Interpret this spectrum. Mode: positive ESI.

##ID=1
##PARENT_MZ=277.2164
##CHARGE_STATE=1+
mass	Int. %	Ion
81.0702	62	C6H9+
91.0553	61	C7H7+
93.0703	49	C7H9+
95.0869	56
105.0707	59	C8H9+
107.0860	47	C8H11+
119.0856	97	C9H11+
123.0806	62	C8H11O+
133.1010	43	C10H13+
137.0955	35
143.0866	57	C11H11+
147.1165	30	C11H15+
159.1179	34	C12H15+
175.1478	75
176.1468	37
185.1344	89
203.1435	100	C14H19O+ (loss of C4H10O)
221.1532	69
ID: Composition C18H29O2+; not identified further. Confidence 0.99. tR 4.2 min.

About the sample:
Organism: Ceratotherium simum simum
Instrument: maXis
Preparation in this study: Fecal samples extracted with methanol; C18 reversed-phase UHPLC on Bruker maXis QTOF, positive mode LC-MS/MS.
Sample: material: feces; method: C18 UHPLC, Bruker maXis QTOF, positive mode; extract: methanol
Data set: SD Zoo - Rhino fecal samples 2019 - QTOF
